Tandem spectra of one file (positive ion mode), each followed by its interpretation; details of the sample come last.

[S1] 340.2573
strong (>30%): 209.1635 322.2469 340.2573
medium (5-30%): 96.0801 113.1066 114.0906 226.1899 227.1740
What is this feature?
The ion is C18H34N3O3+. Retention time: 211 s.
Peaks:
96.0801 C6H10N+
113.1066 C6H13N2+
114.0906 C6H12NO+
209.1635 C12H21N2O+
226.1899 C12H24N3O+
227.1740 C12H23N2O2+
322.2469 C18H32N3O2+
340.2573 precursor

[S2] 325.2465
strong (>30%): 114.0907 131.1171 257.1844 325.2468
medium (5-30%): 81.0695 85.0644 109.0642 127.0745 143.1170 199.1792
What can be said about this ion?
C18H33N2O3+; most likely C18H32N2O3 as [M+H]+. No structure assigned. Retention time: 212 s.
Peaks:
81.0695 C6H9+
85.0644 C5H9O+
109.0642 C7H9O+
114.0907 C6H12NO+
127.0745 C7H11O2+
131.1171 C6H15N2O+
143.1170 C7H15N2O+
199.1792 C11H23N2O+
257.1844 C13H25N2O3+
325.2468 precursor

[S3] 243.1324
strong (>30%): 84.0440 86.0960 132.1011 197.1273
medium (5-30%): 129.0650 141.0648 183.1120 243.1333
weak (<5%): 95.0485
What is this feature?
C11H19N2O4+; most likely C11H18N2O4 as [M+H]+. No structure assigned. Retention time: 213 s.
Peaks:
84.0440 C4H6NO+
86.0960 C5H12N+
129.0650 C5H9N2O2+
132.1011 C6H14NO2+
141.0648 C6H9N2O2+
183.1120 C9H15N2O2+
197.1273 C10H17N2O2+
243.1333 precursor
Structure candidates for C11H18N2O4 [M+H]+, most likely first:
0.13 Pyroglutamylleucine, CC(C)CC(NC(=O)C1CCC(=O)N1)C(=O)O
0.03 CC(C)CC1NC(=O)C(CCC(=O)O)NC1=O
0.84 other

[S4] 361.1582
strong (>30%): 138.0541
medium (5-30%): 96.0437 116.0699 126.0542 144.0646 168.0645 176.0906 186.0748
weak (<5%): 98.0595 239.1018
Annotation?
Best ion formula, uncertain: C15H25N2O8+. Retention time: 214 s.
Peaks:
96.0437 C5H6NO+
98.0595 C5H8NO+
116.0699 C5H10NO2+
126.0542 C6H8NO2+
138.0541 C7H8NO2+
144.0646 C6H10NO3+
168.0645 C8H10NO3+
176.0906 C7H14NO4+
186.0748 C8H12NO4+
239.1018 C11H15N2O4+
Structure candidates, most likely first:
0.09 COC(=O)C(C)NC(=O)C(C)OC1C(O)C2COC(O2)C1NC(C)=O as [M+H]+ (in silico)
0.04 COC(=O)C(C)NC(=O)C(C)OC1C(O)C(CO)OC(O)C1NC(C)=O as [M+H-H2O]+ (in silico)
0.87 other

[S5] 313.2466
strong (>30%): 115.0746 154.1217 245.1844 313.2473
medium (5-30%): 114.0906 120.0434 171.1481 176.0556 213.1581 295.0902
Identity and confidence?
The ion is C17H33N2O3+. Retention time: 214 s.
Peaks:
114.0906 C6H12NO+
115.0746 C6H11O2+
120.0434 C7H6NO+
154.1217 C9H16NO+
171.1481 C9H19N2O+
213.1581 C11H21N2O2+
245.1844 C12H25N2O3+
313.2473 precursor

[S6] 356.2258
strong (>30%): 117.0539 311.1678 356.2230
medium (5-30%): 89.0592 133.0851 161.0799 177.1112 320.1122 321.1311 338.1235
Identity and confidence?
C15H34NO8+; most likely C15H30O8 as [M+NH4]+. No structure assigned. Retention time: 215 s.
Peaks:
89.0592 C4H9O2+
117.0539 C5H9O3+
133.0851 C6H13O3+
161.0799 C7H13O4+
177.1112 C8H17O4+
311.1678 C13H27O8+
356.2230 precursor

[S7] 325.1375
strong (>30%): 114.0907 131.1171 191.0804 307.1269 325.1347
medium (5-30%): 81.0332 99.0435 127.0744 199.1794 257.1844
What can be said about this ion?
C15H21N2O6+; most likely C15H20N2O6 as [M+H]+. No structure assigned. Retention time: 216 s.
Peaks:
81.0332 C5H5O+
99.0435 C5H7O2+
114.0907 C6H12NO+
127.0744 C7H11O2+
131.1171 C6H15N2O+
191.0804 C10H11N2O2+
307.1269 C15H19N2O5+
325.1347 precursor
Structure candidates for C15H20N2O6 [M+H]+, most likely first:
0.11 Quinoxalinedione + 2Methyl +, Cc1cc2[nH]c(=O)c(=O)n(CC(O)C(O)C(O)CO)c2cc1C
0.89 other

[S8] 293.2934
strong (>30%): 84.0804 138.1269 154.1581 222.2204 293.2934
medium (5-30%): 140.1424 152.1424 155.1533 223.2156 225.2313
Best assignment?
The ion is C19H37N2+. Retention time: 216 s.
Peaks:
84.0804 C5H10N+
138.1269 C9H16N+
140.1424 C9H18N+
152.1424 C10H18N+
154.1581 C10H20N+
155.1533 C9H19N2+
222.2204 C15H28N+
223.2156 C14H27N2+
225.2313 C14H29N2+
293.2934 precursor

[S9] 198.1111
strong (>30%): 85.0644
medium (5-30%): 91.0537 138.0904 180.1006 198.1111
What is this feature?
The ion is C10H16NO3+. Retention time: 217 s.
Peaks:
85.0644 C5H9O+
91.0537 C7H7+
138.0904 C8H12NO+
180.1006 C10H14NO2+
198.1111 precursor

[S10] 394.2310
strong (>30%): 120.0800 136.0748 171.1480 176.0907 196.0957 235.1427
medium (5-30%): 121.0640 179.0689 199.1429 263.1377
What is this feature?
C20H32N3O5+; most likely C20H31N3O5 as [M+H]+. No structure assigned. Retention time: 219 s.
Peaks:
120.0800 C8H10N+
121.0640 C8H9O+
136.0748 C8H10NO+
171.1480 C9H19N2O+
176.0907 C7H14NO4+
179.0689 C10H11O3+
196.0957 C10H14NO3+
199.1429 C10H19N2O2+
235.1427 C13H19N2O2+
263.1377 C14H19N2O3+

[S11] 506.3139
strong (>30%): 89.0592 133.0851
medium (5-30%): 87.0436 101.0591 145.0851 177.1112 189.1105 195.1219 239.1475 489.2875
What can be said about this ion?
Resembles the [M+NH4]+ spectrum of dodecaethylene glycol (OCCOCCOCCOCCOCCOCCOCCOCCOCCOCCOCCOCCO, m/z 564.3590); the precursor differs by -C3H6O. That gives C21H44O12 ([M+NH4]+). The formula is firmer than the structure. Retention time: 220 s.
Peaks:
87.0436 C4H7O2+
89.0592 C4H9O2+
133.0851 C6H13O3+
177.1112 C8H17O4+
489.2875 C21H45O12+

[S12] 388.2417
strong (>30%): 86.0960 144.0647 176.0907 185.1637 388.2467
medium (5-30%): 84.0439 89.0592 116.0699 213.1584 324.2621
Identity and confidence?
C18H34N3O6+; most likely C18H33N3O6 as [M+H]+. No structure assigned. Retention time: 220 s.
Peaks:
84.0439 C4H6NO+
86.0960 C5H12N+
89.0592 C4H9O2+
116.0699 C5H10NO2+
144.0647 C6H10NO3+
176.0907 C7H14NO4+
185.1637 C10H21N2O+
213.1584 C11H21N2O2+

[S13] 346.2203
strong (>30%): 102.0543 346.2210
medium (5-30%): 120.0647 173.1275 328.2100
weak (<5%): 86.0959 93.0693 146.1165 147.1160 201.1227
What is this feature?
C17H32NO6+; most likely C17H31NO6 as [M+H]+. No structure assigned. Retention time: 222 s.
Peaks:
86.0959 C5H12N+
93.0693 C7H9+
102.0543 C4H8NO2+
120.0647 C4H10NO3+
146.1165 C7H16NO2+
147.1160 C11H15+
328.2100 C17H30NO5+
346.2210 precursor

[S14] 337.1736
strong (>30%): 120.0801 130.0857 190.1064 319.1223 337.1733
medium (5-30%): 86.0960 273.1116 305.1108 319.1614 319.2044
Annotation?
C17H25N2O5+; most likely C17H24N2O5 as [M+H]+. No structure assigned. Retention time: 223 s.
Peaks:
86.0960 C5H12N+
120.0801 C8H10N+
130.0857 C6H12NO2+
190.1064 C8H16NO4+
337.1733 precursor
Structure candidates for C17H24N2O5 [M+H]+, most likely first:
0.10 COC(=O)CCCC(NC(=O)C(N)Cc1ccccc1)C(=O)OC
0.90 other

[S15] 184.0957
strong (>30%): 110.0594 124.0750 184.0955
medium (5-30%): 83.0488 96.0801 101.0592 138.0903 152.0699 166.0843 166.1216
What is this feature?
The ion is C9H14NO3+. Retention time: 225 s.
Peaks:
83.0488 C5H7O+
96.0801 C6H10N+
101.0592 C5H9O2+
110.0594 C6H8NO+
124.0750 C7H10NO+
138.0903 C8H12NO+
152.0699 C8H10NO2+
166.0843 C9H12NO2+
184.0955 precursor

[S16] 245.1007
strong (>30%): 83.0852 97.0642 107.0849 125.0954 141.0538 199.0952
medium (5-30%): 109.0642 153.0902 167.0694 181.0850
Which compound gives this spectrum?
C11H17O6+; most likely C11H16O6 as [M+H]+. No structure assigned. Retention time: 226 s.
Peaks:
83.0852 C6H11+
97.0642 C6H9O+
107.0849 C8H11+
109.0642 C7H9O+
125.0954 C8H13O+
141.0538 C7H9O3+
153.0902 C9H13O2+
167.0694 C9H11O3+
181.0850 C10H13O3+
199.0952 C10H15O4+

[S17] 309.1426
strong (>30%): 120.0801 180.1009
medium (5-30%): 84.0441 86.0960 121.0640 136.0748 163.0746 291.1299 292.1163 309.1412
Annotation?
C15H21N2O5+; most likely C15H20N2O5 as [M+H]+. No structure assigned. Retention time: 227 s.
Peaks:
84.0441 C4H6NO+
86.0960 C5H12N+
120.0801 C8H10N+
121.0640 C8H9O+
136.0748 C8H10NO+
163.0746 C10H11O2+
180.1009 C10H14NO2+
292.1163 C15H18NO5+
309.1412 precursor
Structure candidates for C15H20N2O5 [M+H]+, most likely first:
0.23 COC(=O)C(Cc1ccccc1)NC(=O)CCC(N)C(=O)O (in silico)
0.77 other

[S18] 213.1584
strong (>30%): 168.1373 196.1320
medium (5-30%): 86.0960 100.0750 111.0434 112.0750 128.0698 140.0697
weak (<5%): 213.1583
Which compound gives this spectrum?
The ion is C11H21N2O2+. Retention time: 228 s.
Peaks:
86.0960 C5H12N+
100.0750 C5H10NO+
111.0434 C6H7O2+
112.0750 C6H10NO+
128.0698 C6H10NO2+
140.0697 C7H10NO2+
168.1373 C10H18NO+
196.1320 C11H18NO2+
213.1583 precursor

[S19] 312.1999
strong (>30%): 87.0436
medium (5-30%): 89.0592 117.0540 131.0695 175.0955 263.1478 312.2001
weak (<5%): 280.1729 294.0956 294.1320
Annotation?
C13H30NO7+; most likely C13H26O7 as [M+NH4]+. No structure assigned. Retention time: 228 s.
Peaks:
87.0436 C4H7O2+
89.0592 C4H9O2+
117.0540 C5H9O3+
131.0695 C6H11O3+
263.1478 C12H23O6+
280.1729 C12H26NO6+
312.2001 precursor
Structure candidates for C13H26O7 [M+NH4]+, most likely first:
0.18 COCCOCCOCCOCCOCCOC(C)=O
0.07 2-methoxy-1,4,7,10,13,16-hexaoxacyclooctadecane, COC1COCCOCCOCCOCCOCCO1
0.03 COCCOCCOCCOCCOCCOCC=O
0.72 other

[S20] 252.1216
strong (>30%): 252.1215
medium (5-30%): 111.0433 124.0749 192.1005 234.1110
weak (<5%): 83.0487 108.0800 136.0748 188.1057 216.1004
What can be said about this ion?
The ion is C13H18NO4+. Retention time: 230 s.
Peaks:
83.0487 C5H7O+
108.0800 C7H10N+
111.0433 C6H7O2+
124.0749 C7H10NO+
136.0748 C8H10NO+
188.1057 C12H14NO+
192.1005 C11H14NO2+
216.1004 C13H14NO2+
234.1110 C13H16NO3+
252.1215 precursor

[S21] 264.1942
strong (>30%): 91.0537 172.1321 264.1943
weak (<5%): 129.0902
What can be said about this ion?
The ion is C16H26NO2+. Retention time: 231 s.
Peaks:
91.0537 C7H7+
129.0902 C7H13O2+
172.1321 C9H18NO2+
264.1943 precursor

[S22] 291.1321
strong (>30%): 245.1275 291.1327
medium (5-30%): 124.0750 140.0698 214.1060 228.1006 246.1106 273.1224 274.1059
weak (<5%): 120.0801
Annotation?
The ion is C15H19N2O4+. Retention time: 231 s.
Peaks:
120.0801 C8H10N+
124.0750 C7H10NO+
140.0698 C7H10NO2+
214.1060 C10H16NO4+
228.1006 C14H14NO2+
245.1275 C14H17N2O2+
246.1106 C14H16NO3+
273.1224 C15H17N2O3+
274.1059 C15H16NO4+
291.1327 precursor

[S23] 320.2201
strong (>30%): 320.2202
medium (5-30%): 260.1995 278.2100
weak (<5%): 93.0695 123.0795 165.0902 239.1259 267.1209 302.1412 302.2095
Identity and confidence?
The ion is C19H30NO3+. Retention time: 233 s.
Peaks:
93.0695 C7H9+
123.0795 C8H11O+
165.0902 C10H13O2+
260.1995 C17H26NO+
278.2100 C17H28NO2+
302.2095 C19H28NO2+
320.2202 precursor

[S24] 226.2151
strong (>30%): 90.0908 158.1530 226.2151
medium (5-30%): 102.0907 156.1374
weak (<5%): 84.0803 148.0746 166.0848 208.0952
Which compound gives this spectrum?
The ion is C14H28NO+. Retention time: 233 s.
Peaks:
84.0803 C5H10N+
90.0908 C4H12NO+
102.0907 C5H12NO+
156.1374 C9H18NO+
158.1530 C9H20NO+
226.2151 precursor

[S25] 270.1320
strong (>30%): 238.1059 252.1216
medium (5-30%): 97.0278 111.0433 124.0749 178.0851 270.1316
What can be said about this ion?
C13H20NO5+; most likely C13H19NO5 as [M+H]+. No structure assigned. Retention time: 234 s.
Peaks:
97.0278 C5H5O2+
111.0433 C6H7O2+
124.0749 C7H10NO+
178.0851 C10H12NO2+
238.1059 C12H16NO4+
252.1216 C13H18NO4+
270.1316 precursor

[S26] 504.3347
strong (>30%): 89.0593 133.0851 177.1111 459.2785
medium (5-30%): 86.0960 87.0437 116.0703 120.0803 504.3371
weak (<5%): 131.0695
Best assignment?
The ion is C22H50NO11+. Retention time: 235 s.
Peaks:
87.0437 C4H7O2+
89.0593 C4H9O2+
131.0695 C6H11O3+
133.0851 C6H13O3+
177.1111 C8H17O4+
504.3371 precursor

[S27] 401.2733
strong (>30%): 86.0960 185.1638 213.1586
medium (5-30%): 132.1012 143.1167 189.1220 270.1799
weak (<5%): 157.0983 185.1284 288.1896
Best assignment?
C19H37N4O5+; most likely C19H36N4O5 as [M+H]+. No structure assigned. Likely class: Polypeptides. Retention time: 236 s.
Peaks:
86.0960 C5H12N+
132.1012 C6H14NO2+
143.1167 C7H15N2O+
185.1638 C10H21N2O+
189.1220 C8H17N2O3+
213.1586 C11H21N2O2+
270.1799 C13H24N3O3+
288.1896 C13H26N3O4+

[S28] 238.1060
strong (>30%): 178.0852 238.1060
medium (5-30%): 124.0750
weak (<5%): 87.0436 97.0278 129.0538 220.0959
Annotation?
The ion is C12H16NO4+. Retention time: 237 s.
Peaks:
97.0278 C5H5O2+
124.0750 C7H10NO+
129.0538 C6H9O3+
178.0852 C10H12NO2+
238.1060 precursor

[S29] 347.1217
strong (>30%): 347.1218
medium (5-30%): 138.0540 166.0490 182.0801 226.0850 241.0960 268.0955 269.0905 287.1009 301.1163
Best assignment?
C17H19N2O6+; most likely C17H18N2O6 as [M+H]+. No structure assigned. Retention time: 238 s.
Peaks:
138.0540 C7H8NO2+
166.0490 C8H8NO3+
182.0801 C9H12NO3+
226.0850 C14H12NO2+
241.0960 C14H13N2O2+
268.0955 C16H14NO3+
269.0905 C15H13N2O3+
287.1009 C15H15N2O4+
301.1163 C16H17N2O4+
347.1218 precursor

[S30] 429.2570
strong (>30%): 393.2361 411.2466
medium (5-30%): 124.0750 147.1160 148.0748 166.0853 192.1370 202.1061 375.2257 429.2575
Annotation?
C21H37N2O7+; most likely C21H36N2O7 as [M+H]+. No structure assigned. Retention time: 238 s.
Peaks:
124.0750 C7H10NO+
147.1160 C11H15+
148.0748 C9H10NO+
166.0853 C9H12NO2+
192.1370 C12H18NO+
202.1061 C9H16NO4+
375.2257 C21H31N2O4+
393.2361 C21H33N2O5+
411.2466 C21H35N2O6+
429.2575 precursor

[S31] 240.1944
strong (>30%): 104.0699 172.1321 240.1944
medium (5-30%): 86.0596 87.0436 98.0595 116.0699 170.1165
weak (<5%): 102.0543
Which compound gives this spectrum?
The ion is C14H26NO2+. Retention time: 240 s.
Peaks:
86.0596 C4H8NO+
87.0436 C4H7O2+
98.0595 C5H8NO+
104.0699 C4H10NO2+
116.0699 C5H10NO2+
170.1165 C9H16NO2+
172.1321 C9H18NO2+
240.1944 precursor

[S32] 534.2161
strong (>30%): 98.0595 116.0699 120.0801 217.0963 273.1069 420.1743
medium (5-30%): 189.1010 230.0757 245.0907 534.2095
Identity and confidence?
C24H32N5O9+; most likely C24H31N5O9 as [M+H]+. No structure assigned. Retention time: 240 s.
Peaks:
98.0595 C5H8NO+
116.0699 C5H10NO2+
120.0801 C8H10N+
189.1010 C11H13N2O+
217.0963 C12H13N2O2+
230.0757 C8H12N3O5+
245.0907 C13H13N2O3+
273.1069 C11H17N2O6+
420.1743 C20H26N3O7+

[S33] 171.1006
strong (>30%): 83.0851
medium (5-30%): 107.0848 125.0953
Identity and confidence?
The ion is C9H15O3+. Retention time: 243 s.
Peaks:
83.0851 C6H11+
107.0848 C8H11+
125.0953 C8H13O+

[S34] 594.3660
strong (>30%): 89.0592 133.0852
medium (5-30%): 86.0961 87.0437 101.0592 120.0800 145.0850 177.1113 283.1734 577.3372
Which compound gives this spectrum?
C25H56NO14+; most likely C25H52O14 as [M+NH4]+. No structure assigned. Retention time: 244 s.
Peaks:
87.0437 C4H7O2+
89.0592 C4H9O2+
101.0592 C5H9O2+
133.0852 C6H13O3+
145.0850 C7H13O3+
177.1113 C8H17O4+
283.1734 C12H27O7+
Structure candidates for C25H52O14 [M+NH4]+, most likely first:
0.07 OCCOCCOCCOCCOCCOCCOCC(O)COCCOCCOCCOCCOCCO (in silico)
0.05 OCCOCCOCCOCCOCCOCCOCCOCCOCCOCCOCCOCC(O)CO (in silico)
0.04 COC(O)COCCOCCOCCOCCOCCOCCOCCOCCOCCOCCOCCO
0.03 OCCOCCOCCOCCOCCOCCOCCOCC(O)COCCOCCOCCOCCO (in silico)
0.81 other

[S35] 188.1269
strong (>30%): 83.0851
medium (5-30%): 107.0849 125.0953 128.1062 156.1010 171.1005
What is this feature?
C9H18NO3+; most likely C9H14O3 as [M+NH4]+. No structure assigned. Retention time: 244 s.
Peaks:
83.0851 C6H11+
107.0849 C8H11+
125.0953 C8H13O+
156.1010 C8H14NO2+
171.1005 C9H15O3+

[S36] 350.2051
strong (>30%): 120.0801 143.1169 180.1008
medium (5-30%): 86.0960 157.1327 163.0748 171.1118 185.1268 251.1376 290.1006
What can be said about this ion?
C18H28N3O4+; most likely C18H27N3O4 as [M+H]+. No structure assigned. Retention time: 244 s.
Peaks:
86.0960 C5H12N+
120.0801 C8H10N+
143.1169 C7H15N2O+
157.1327 C8H17N2O+
163.0748 C10H11O2+
171.1118 C8H15N2O2+
180.1008 C10H14NO2+
185.1268 C9H17N2O2+
251.1376 C13H19N2O3+

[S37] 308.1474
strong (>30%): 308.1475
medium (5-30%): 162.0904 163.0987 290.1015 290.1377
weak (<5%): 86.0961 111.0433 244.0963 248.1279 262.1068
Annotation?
The ion is C16H22NO5+. Retention time: 245 s.
Peaks:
86.0961 C5H12N+
111.0433 C6H7O2+
162.0904 C10H12NO+
163.0987 C10H13NO+•
290.1377 C16H20NO4+
308.1475 precursor

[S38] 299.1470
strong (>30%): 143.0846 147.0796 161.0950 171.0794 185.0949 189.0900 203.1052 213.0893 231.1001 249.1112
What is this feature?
C15H23O6+; most likely C15H22O6 as [M+H]+. No structure assigned. Retention time: 247 s.
Peaks:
143.0846 C11H11+
147.0796 C10H11O+
161.0950 C11H13O+
171.0794 C12H11O+
185.0949 C13H13O+
189.0900 C12H13O2+
203.1052 C13H15O2+
213.0893 C14H13O2+
231.1001 C14H15O3+
249.1112 C14H17O4+

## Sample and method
Source given for the study: environmental samples
Acquired on: Q Exactive
Study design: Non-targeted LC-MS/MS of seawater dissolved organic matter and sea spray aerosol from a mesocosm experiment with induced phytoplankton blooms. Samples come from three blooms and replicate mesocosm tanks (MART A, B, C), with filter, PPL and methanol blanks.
Material: seawater dissolved organic matter
Extract: PPL solid-phase extraction
Bloom: 3
Setting: BEAST 2018 mesocosm experiment
Data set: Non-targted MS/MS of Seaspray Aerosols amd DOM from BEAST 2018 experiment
